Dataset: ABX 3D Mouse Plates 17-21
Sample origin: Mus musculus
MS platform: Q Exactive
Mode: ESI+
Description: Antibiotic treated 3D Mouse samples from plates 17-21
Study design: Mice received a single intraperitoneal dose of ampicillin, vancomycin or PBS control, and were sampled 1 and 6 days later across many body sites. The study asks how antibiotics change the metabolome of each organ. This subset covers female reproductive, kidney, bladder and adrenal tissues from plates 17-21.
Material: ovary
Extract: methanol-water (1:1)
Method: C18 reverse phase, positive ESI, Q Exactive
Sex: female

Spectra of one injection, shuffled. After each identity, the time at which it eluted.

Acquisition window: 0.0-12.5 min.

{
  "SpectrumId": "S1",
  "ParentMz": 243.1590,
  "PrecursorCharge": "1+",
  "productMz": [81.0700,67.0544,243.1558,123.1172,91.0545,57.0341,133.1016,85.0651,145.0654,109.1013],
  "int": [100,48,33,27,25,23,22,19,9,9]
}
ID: Composition C13H23O4+; not identified further. Retention 4.7 min.
Structure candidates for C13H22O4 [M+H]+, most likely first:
O=C(CCCCCCCC1CO1)OCC1CO1 (in silico): 8%
other: 92%
Fragment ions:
m/z 145.0654 C10H9O+ (C3H14O3 lost)
m/z 133.1016 C10H13+ (C3H10O4 lost)
m/z 123.1172 C9H15+ (C4H8O4 lost)
m/z 109.1013 C8H13+ (C5H10O4 lost)
m/z 91.0545 C7H7+ (C6H16O4 lost)
m/z 85.0651 C5H9O+ (C8H14O3 lost)
m/z 81.0700 C6H9+ (C7H14O4 lost)
m/z 67.0544 C5H7+ (C8H16O4 lost)
m/z 57.0341 C3H5O+ (C10H18O3 lost)

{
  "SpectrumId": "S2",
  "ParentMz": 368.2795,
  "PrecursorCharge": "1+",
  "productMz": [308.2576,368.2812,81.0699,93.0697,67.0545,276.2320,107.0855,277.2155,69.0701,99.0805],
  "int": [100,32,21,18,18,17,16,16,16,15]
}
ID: Composition C21H38NO4+; not identified further. Retention 4.8 min.
Fragment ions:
m/z 368.2812 C21H38NO4+ precursor
m/z 308.2576 C19H34NO2+ (C2H4O2 lost)
m/z 277.2155 C18H29O2+ (C3H9NO2 lost)
m/z 276.2320 C18H30NO+ (C3H8O3 lost)
m/z 107.0855 C8H11+
m/z 99.0805 C6H11O+
m/z 93.0697 C7H9+
m/z 81.0699 C6H9+
m/z 69.0701 C5H9+
m/z 67.0545 C5H7+

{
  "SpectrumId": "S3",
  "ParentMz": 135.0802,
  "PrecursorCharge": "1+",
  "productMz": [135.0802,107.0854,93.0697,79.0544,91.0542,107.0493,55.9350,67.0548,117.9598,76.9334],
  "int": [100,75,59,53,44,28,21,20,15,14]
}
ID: Composition C9H11O+; not identified further. Retention 4.6 min.
Fragment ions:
m/z 135.0802 C9H11O+ precursor
m/z 107.0854 C8H11+ (CO lost)
m/z 107.0493 C7H7O+ (C2H4 lost)
m/z 93.0697 C7H9+ (C2H2O lost)
m/z 91.0542 C7H7+ (C2H4O lost)
m/z 79.0544 C6H7+ (C3H4O lost)
m/z 67.0548 C5H7+ (C4H4O lost)

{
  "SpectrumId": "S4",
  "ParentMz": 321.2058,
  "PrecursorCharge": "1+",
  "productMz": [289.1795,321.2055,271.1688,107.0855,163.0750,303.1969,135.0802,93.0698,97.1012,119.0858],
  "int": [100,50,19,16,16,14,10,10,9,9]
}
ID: Likely formula C19H28O4 ([M+H]+, ion C19H29O4+). Retention 5.2 min.
Structure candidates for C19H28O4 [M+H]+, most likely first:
CCC1=C(C=CC(=O)CCCCCCCC(=O)OC)CCC1=O: 25%
other: 75%
Fragment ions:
m/z 321.2055 C19H29O4+ precursor
m/z 289.1795 C18H25O3+ (CH4O lost)
m/z 271.1688 C18H23O2+ (CH6O2 lost)
m/z 163.0750 C10H11O2+ (C9H18O2 lost)
m/z 135.0802 C9H11O+ (C10H18O3 lost)
m/z 119.0858 C9H11+
m/z 107.0855 C8H11+
m/z 97.1012 C7H13+
m/z 93.0698 C7H9+

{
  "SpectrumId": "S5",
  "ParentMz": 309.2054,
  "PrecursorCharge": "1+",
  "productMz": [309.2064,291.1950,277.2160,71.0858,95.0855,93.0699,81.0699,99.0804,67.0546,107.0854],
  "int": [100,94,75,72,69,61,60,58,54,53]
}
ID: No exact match. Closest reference: FA 18:3;O ([M+H]+ 295.2268), shifted by +13.9793 (+O -H2). So [M+H]+ of C18H28O4. Most simply CH2 oxidized to a carbonyl, position undetermined. The formula is firmer than the structure. Retention 5.1 min.
Fragment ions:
m/z 309.2064 C18H29O4+ precursor
m/z 291.1950 C18H27O3+ (H2O lost)
m/z 107.0854 C8H11+
m/z 99.0804 C6H11O+
m/z 95.0855 C7H11+
m/z 93.0699 C7H9+
m/z 81.0699 C6H9+
m/z 71.0858 C5H11+
m/z 67.0546 C5H7+

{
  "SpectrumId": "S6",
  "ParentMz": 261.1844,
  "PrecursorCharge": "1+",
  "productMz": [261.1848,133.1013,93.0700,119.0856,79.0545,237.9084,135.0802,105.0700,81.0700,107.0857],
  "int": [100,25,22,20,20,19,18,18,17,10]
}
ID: Composition C17H25O2+; not identified further. Retention 4.9 min.
Fragment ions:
m/z 261.1848 C17H25O2+ precursor
m/z 135.0802 C9H11O+ (C8H14O lost)
m/z 133.1013 C10H13+ (C7H12O2 lost)
m/z 119.0856 C9H11+ (C8H14O2 lost)
m/z 107.0857 C8H11+ (C9H14O2 lost)
m/z 105.0700 C8H9+ (C9H16O2 lost)
m/z 93.0700 C7H9+ (C10H16O2 lost)
m/z 81.0700 C6H9+ (C11H16O2 lost)
m/z 79.0545 C6H7+ (C11H18O2 lost)

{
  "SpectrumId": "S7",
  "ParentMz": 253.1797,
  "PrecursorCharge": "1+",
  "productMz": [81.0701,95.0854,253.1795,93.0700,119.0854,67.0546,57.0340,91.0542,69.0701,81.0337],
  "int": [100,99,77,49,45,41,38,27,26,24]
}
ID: Composition C15H25O3+; not identified further. Retention 4.9 min.
Fragment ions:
m/z 253.1795 C15H25O3+ precursor
m/z 119.0854 C9H11+ (C6H14O3 lost)
m/z 95.0854 C7H11+ (C8H14O3 lost)
m/z 93.0700 C7H9+ (C8H16O3 lost)
m/z 91.0542 C7H7+ (C8H18O3 lost)
m/z 81.0701 C6H9+ (C9H16O3 lost)
m/z 81.0337 C5H5O+ (C10H20O2 lost)
m/z 69.0701 C5H9+ (C10H16O3 lost)
m/z 67.0546 C5H7+ (C10H18O3 lost)
m/z 57.0340 C3H5O+ (C12H20O2 lost)

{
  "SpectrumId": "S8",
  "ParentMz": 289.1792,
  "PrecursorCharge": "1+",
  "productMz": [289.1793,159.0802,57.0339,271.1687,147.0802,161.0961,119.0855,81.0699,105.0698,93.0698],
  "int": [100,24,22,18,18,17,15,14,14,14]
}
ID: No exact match. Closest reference: FA 18:4;O ([M+H-H2O]+ 275.2006), shifted by +13.9793 (+O -H2). Ion formula C18H25O3+. The link is tentative. Retention 4.9 min.
Fragment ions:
m/z 289.1793 C18H25O3+ precursor
m/z 271.1687 C18H23O2+ (H2O lost)
m/z 161.0961 C11H13O+ (C7H12O2 lost)
m/z 159.0802 C11H11O+ (C7H14O2 lost)
m/z 147.0802 C10H11O+ (C8H14O2 lost)
m/z 119.0855 C9H11+ (C9H14O3 lost)
m/z 105.0698 C8H9+ (C10H16O3 lost)
m/z 93.0698 C7H9+ (C11H16O3 lost)
m/z 81.0699 C6H9+
m/z 57.0339 C3H5O+

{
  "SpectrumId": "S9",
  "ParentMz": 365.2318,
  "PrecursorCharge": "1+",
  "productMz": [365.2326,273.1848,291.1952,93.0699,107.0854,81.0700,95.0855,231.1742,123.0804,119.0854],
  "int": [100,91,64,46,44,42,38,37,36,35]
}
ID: Composition C21H33O5+; not identified further. Retention 4.1 min.
Fragment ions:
m/z 365.2326 C21H33O5+ precursor
m/z 291.1952 C18H27O3+ (C3H6O2 lost)
m/z 273.1848 C18H25O2+ (C3H8O3 lost)
m/z 231.1742 C16H23O+ (C5H10O4 lost)
m/z 123.0804 C8H11O+
m/z 119.0854 C9H11+
m/z 107.0854 C8H11+
m/z 95.0855 C7H11+
m/z 93.0699 C7H9+
m/z 81.0700 C6H9+

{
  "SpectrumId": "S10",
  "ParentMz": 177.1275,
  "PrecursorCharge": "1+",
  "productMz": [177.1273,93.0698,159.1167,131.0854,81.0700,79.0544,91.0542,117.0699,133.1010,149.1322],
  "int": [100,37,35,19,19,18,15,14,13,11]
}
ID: Composition C12H17O+; not identified further. Retention 4.6 min.
Fragment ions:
m/z 177.1273 C12H17O+ precursor
m/z 159.1167 C12H15+ (H2O lost)
m/z 149.1322 C11H17+ (CO lost)
m/z 133.1010 C10H13+ (C2H4O lost)
m/z 131.0854 C10H11+ (C2H6O lost)
m/z 117.0699 C9H9+ (C3H8O lost)
m/z 93.0698 C7H9+ (C5H8O lost)
m/z 91.0542 C7H7+ (C5H10O lost)
m/z 81.0700 C6H9+ (C6H8O lost)
m/z 79.0544 C6H7+ (C6H10O lost)

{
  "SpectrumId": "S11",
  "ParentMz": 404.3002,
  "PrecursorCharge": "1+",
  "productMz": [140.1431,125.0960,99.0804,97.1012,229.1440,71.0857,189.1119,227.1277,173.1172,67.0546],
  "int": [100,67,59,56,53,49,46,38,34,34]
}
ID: Ion formula probably C21H42NO6+. Retention 5.1 min.
Fragment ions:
m/z 229.1440 C12H21O4+ (C9H21NO2 lost)
m/z 189.1119 C9H17O4+
m/z 173.1172 C9H17O3+
m/z 140.1431 C9H18N+
m/z 125.0960 C8H13O+
m/z 99.0804 C6H11O+
m/z 97.1012 C7H13+
m/z 71.0857 C5H11+
m/z 67.0546 C5H7+

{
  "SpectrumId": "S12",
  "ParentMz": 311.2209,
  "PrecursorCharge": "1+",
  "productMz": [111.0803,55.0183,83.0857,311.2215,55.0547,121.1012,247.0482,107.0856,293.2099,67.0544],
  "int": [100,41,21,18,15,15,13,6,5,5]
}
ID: Composition C18H31O4+; not identified further. Retention 4.4 min.
Fragment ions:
m/z 311.2215 C18H31O4+ precursor
m/z 121.1012 C9H13+ (C9H18O4 lost)
m/z 111.0803 C7H11O+
m/z 107.0856 C8H11+
m/z 83.0857 C6H11+
m/z 67.0544 C5H7+
m/z 55.0547 C4H7+
m/z 55.0183 C3H3O+

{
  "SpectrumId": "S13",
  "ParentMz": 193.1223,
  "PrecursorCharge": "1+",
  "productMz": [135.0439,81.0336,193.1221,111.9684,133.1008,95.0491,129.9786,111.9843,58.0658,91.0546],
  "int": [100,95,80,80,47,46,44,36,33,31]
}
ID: Composition C12H17O2+; not identified further. Retention 4.5 min.
Structure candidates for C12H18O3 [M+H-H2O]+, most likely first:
2-furan-octanoic acid, O=C(O)CCCCCCCc1ccco1: 46%
Jasmonic acid, CCC=CCC1C(=O)CCC1CC(=O)O: 5%
other: 49%
Fragment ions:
m/z 193.1221 C12H17O2+ precursor
m/z 135.0439 C8H7O2+ (C4H10 lost)
m/z 133.1008 C10H13+ (C2H4O2 lost)
m/z 95.0491 C6H7O+ (C6H10O lost)
m/z 91.0546 C7H7+ (C5H10O2 lost)
m/z 81.0336 C5H5O+ (C7H12O lost)

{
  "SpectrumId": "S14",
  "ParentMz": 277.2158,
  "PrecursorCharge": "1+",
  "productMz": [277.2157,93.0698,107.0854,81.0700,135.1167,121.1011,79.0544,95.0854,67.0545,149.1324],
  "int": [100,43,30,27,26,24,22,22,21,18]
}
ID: Composition C18H29O2+; not identified further. Retention 4.4 min.
Fragment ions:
m/z 277.2157 C18H29O2+ precursor
m/z 149.1324 C11H17+ (C7H12O2 lost)
m/z 135.1167 C10H15+ (C8H14O2 lost)
m/z 121.1011 C9H13+ (C9H16O2 lost)
m/z 107.0854 C8H11+ (C10H18O2 lost)
m/z 95.0854 C7H11+ (C11H18O2 lost)
m/z 93.0698 C7H9+ (C11H20O2 lost)
m/z 81.0700 C6H9+ (C12H20O2 lost)
m/z 79.0544 C6H7+ (C12H22O2 lost)
m/z 67.0545 C5H7+

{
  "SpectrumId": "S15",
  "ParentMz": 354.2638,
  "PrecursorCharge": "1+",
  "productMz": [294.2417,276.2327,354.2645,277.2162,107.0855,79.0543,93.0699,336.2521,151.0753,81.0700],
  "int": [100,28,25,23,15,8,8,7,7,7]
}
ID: Composition C20H36NO4+; not identified further. Retention 4.6 min.
Fragment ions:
m/z 354.2645 C20H36NO4+ precursor
m/z 336.2521 C20H34NO3+ (H2O lost)
m/z 294.2417 C18H32NO2+ (C2H4O2 lost)
m/z 277.2162 C18H29O2+ (C2H7NO2 lost)
m/z 276.2327 C18H30NO+ (C2H6O3 lost)
m/z 151.0753 C9H11O2+
m/z 107.0855 C8H11+
m/z 93.0699 C7H9+
m/z 81.0700 C6H9+
m/z 79.0543 C6H7+

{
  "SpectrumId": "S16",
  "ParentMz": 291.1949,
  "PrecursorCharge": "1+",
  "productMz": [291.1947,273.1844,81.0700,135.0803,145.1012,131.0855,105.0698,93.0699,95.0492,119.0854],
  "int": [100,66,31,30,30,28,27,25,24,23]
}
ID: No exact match. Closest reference: FA 18:2;O3 ([M+H-2H2O]+ 293.2111), shifted by -2.0157 (-H2). Ion formula C18H27O3+. The scaffold is a hypothesis. Retention 4.8 min.
Fragment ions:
m/z 291.1947 C18H27O3+ precursor
m/z 273.1844 C18H25O2+ (H2O lost)
m/z 145.1012 C11H13+ (C7H14O3 lost)
m/z 135.0803 C9H11O+ (C9H16O2 lost)
m/z 131.0855 C10H11+ (C8H16O3 lost)
m/z 119.0854 C9H11+ (C9H16O3 lost)
m/z 105.0698 C8H9+ (C10H18O3 lost)
m/z 95.0492 C6H7O+ (C12H20O2 lost)
m/z 93.0699 C7H9+ (C11H18O3 lost)
m/z 81.0700 C6H9+

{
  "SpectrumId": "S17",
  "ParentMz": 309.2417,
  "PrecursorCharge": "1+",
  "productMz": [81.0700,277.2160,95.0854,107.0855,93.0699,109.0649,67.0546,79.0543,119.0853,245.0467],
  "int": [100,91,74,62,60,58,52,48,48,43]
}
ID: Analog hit: FA 18:3;O | [M+H]+ | delta +14.0157 | +CH2. Formula C19H32O3, [M+H]+. Suggests one more CH2 (methylated form or homolog). The link is tentative. Retention 5.1 min.
Fragment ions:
m/z 277.2160 C18H29O2+ (CH4O lost)
m/z 119.0853 C9H11+ (C10H22O3 lost)
m/z 109.0649 C7H9O+
m/z 107.0855 C8H11+
m/z 95.0854 C7H11+
m/z 93.0699 C7H9+
m/z 81.0700 C6H9+
m/z 79.0543 C6H7+
m/z 67.0546 C5H7+

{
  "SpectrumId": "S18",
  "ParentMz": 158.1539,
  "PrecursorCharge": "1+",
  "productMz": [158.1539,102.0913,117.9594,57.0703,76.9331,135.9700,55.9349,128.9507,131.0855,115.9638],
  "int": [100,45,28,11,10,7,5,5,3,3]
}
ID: Likely formula C9H19NO ([M+H]+, ion C9H20NO+). Retention 4.6 min.
Fragment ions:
m/z 158.1539 C9H20NO+ precursor
m/z 102.0913 C5H12NO+ (C4H8 lost)
m/z 57.0703 C4H9+ (C5H11NO lost)

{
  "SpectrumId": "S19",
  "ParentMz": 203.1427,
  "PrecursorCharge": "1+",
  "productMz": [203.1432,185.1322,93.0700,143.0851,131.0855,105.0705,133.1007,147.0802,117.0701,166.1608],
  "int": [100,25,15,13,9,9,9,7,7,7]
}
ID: Composition C14H19O+; not identified further. Retention 4.8 min.
Fragment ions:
m/z 203.1432 C14H19O+ precursor
m/z 185.1322 C14H17+ (H2O lost)
m/z 147.0802 C10H11O+ (C4H8 lost)
m/z 143.0851 C11H11+ (C3H8O lost)
m/z 133.1007 C10H13+ (C4H6O lost)
m/z 131.0855 C10H11+ (C4H8O lost)
m/z 117.0701 C9H9+ (C5H10O lost)
m/z 105.0705 C8H9+ (C6H10O lost)
m/z 93.0700 C7H9+ (C7H10O lost)

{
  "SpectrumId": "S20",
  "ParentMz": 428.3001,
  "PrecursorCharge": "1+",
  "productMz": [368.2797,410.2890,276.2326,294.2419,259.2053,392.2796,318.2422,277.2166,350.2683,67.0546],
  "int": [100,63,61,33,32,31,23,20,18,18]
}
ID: Composition C23H42NO6+; not identified further. Retention 4.8 min.
Fragment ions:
m/z 410.2890 C23H40NO5+ (H2O lost)
m/z 392.2796 C23H38NO4+ (2 H2O lost)
m/z 368.2797 C21H38NO4+ (C2H4O2 lost)
m/z 350.2683 C21H36NO3+ (C2H6O3 lost)
m/z 318.2422 C20H32NO2+ (C3H10O4 lost)
m/z 294.2419 C18H32NO2+ (C5H10O4 lost)
m/z 277.2166 C18H29O2+ (C5H13NO4 lost)
m/z 276.2326 C18H30NO+ (C5H12O5 lost)
m/z 67.0546 C5H7+

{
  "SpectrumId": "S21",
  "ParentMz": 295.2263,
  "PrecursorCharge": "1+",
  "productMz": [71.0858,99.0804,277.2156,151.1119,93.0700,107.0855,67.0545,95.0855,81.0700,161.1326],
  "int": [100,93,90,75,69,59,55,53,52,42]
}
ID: Composition C18H31O3+; not identified further. Retention 5.3 min.
Fragment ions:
m/z 277.2156 C18H29O2+ (H2O lost)
m/z 161.1326 C12H17+ (C6H14O3 lost)
m/z 151.1119 C10H15O+ (C8H16O2 lost)
m/z 107.0855 C8H11+ (C10H20O3 lost)
m/z 99.0804 C6H11O+ (C12H20O2 lost)
m/z 95.0855 C7H11+
m/z 93.0700 C7H9+
m/z 81.0700 C6H9+
m/z 71.0858 C5H11+
m/z 67.0545 C5H7+

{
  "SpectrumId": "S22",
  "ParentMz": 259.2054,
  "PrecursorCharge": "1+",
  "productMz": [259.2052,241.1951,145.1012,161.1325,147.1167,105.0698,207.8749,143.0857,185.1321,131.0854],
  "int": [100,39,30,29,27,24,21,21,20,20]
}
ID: Composition C18H27O+; not identified further. Likely class: Fatty Acyls. Retention 4.4 min.
Fragment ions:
m/z 259.2052 C18H27O+ precursor
m/z 241.1951 C18H25+ (H2O lost)
m/z 185.1321 C14H17+ (C4H10O lost)
m/z 161.1325 C12H17+ (C6H10O lost)
m/z 147.1167 C11H15+ (C7H12O lost)
m/z 145.1012 C11H13+ (C7H14O lost)
m/z 143.0857 C11H11+ (C7H16O lost)
m/z 131.0854 C10H11+ (C8H16O lost)
m/z 105.0698 C8H9+ (C10H18O lost)

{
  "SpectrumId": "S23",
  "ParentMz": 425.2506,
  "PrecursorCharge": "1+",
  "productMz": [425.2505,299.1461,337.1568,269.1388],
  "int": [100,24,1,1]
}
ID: Composition C21H38NaO7+; not identified further. Retention 4.8 min.
Fragment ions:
m/z 425.2505 C21H38NaO7+ precursor
m/z 299.1461 C13H24NaO6+ (C8H14O lost)
m/z 269.1388 C14H21O5+ (C7H17NaO2 lost)

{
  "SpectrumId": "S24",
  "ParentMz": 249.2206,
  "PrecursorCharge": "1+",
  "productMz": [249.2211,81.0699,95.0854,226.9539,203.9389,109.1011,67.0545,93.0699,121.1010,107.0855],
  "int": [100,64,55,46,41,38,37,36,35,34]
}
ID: Composition C17H29O+; not identified further. Retention 5.1 min.
Fragment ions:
m/z 249.2211 C17H29O+ precursor
m/z 121.1010 C9H13+ (C8H16O lost)
m/z 109.1011 C8H13+ (C9H16O lost)
m/z 107.0855 C8H11+ (C9H18O lost)
m/z 95.0854 C7H11+ (C10H18O lost)
m/z 93.0699 C7H9+ (C10H20O lost)
m/z 81.0699 C6H9+ (C11H20O lost)
m/z 67.0545 C5H7+ (C12H22O lost)

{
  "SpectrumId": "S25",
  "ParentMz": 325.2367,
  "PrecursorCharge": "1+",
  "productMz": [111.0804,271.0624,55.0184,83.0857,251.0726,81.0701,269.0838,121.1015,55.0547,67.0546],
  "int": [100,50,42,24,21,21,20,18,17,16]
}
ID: Composition C19H33O4+; not identified further. Retention 5.2 min.
Fragment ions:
m/z 121.1015 C9H13+
m/z 111.0804 C7H11O+
m/z 83.0857 C6H11+
m/z 81.0701 C6H9+
m/z 67.0546 C5H7+
m/z 55.0547 C4H7+
m/z 55.0184 C3H3O+

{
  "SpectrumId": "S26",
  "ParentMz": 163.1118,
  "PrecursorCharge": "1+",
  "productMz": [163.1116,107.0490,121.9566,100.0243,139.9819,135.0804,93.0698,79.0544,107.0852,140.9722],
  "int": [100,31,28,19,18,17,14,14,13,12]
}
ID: Composition C11H15O+; not identified further. Retention 4.5 min.
Fragment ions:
m/z 163.1116 C11H15O+ precursor
m/z 135.0804 C9H11O+ (C2H4 lost)
m/z 107.0852 C8H11+ (C3H4O lost)
m/z 107.0490 C7H7O+ (C4H8 lost)
m/z 93.0698 C7H9+ (C4H6O lost)
m/z 79.0544 C6H7+ (C5H8O lost)

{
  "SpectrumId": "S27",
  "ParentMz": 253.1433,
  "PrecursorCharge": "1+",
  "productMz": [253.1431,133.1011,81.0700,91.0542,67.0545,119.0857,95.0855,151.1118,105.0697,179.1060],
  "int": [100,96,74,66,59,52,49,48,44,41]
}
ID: Composition C14H21O4+; not identified further. Retention 5.4 min.
Fragment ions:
m/z 253.1431 C14H21O4+ precursor
m/z 179.1060 C11H15O2+ (C3H6O2 lost)
m/z 151.1118 C10H15O+ (C4H6O3 lost)
m/z 133.1011 C10H13+ (C4H8O4 lost)
m/z 119.0857 C9H11+ (C5H10O4 lost)
m/z 105.0697 C8H9+ (C6H12O4 lost)
m/z 95.0855 C7H11+ (C7H10O4 lost)
m/z 91.0542 C7H7+ (C7H14O4 lost)
m/z 81.0700 C6H9+ (C8H12O4 lost)
m/z 67.0545 C5H7+ (C9H14O4 lost)

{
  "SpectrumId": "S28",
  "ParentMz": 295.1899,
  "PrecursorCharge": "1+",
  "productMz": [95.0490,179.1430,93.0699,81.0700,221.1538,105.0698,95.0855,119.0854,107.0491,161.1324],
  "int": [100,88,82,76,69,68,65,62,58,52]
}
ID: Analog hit: Deoxyartemisinin | CC1CCC2C(C)C(=O)OC3OC4(C)CCC1C32O4 | [M+H]+ | delta +28.0313 | +C2H4. So [M+H]+ of C17H26O4. The formula is firmer than the structure. Retention 4.5 min.
Fragment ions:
m/z 179.1430 C12H19O+ (C5H8O3 lost)
m/z 161.1324 C12H17+ (C5H10O4 lost)
m/z 119.0854 C9H11+ (C8H16O4 lost)
m/z 107.0491 C7H7O+ (C10H20O3 lost)
m/z 105.0698 C8H9+ (C9H18O4 lost)
m/z 95.0855 C7H11+
m/z 95.0490 C6H7O+
m/z 93.0699 C7H9+
m/z 81.0700 C6H9+

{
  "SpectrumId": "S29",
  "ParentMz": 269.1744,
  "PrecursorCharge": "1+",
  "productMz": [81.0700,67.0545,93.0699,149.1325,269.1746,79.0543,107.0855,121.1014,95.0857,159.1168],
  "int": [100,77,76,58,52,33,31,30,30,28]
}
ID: Composition C15H25O4+; not identified further. Retention 4.5 min.
Fragment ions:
m/z 269.1746 C15H25O4+ precursor
m/z 159.1168 C12H15+ (C3H10O4 lost)
m/z 149.1325 C11H17+ (C4H8O4 lost)
m/z 121.1014 C9H13+ (C6H12O4 lost)
m/z 107.0855 C8H11+ (C7H14O4 lost)
m/z 95.0857 C7H11+ (C8H14O4 lost)
m/z 93.0699 C7H9+ (C8H16O4 lost)
m/z 81.0700 C6H9+ (C9H16O4 lost)
m/z 79.0543 C6H7+ (C9H18O4 lost)
m/z 67.0545 C5H7+
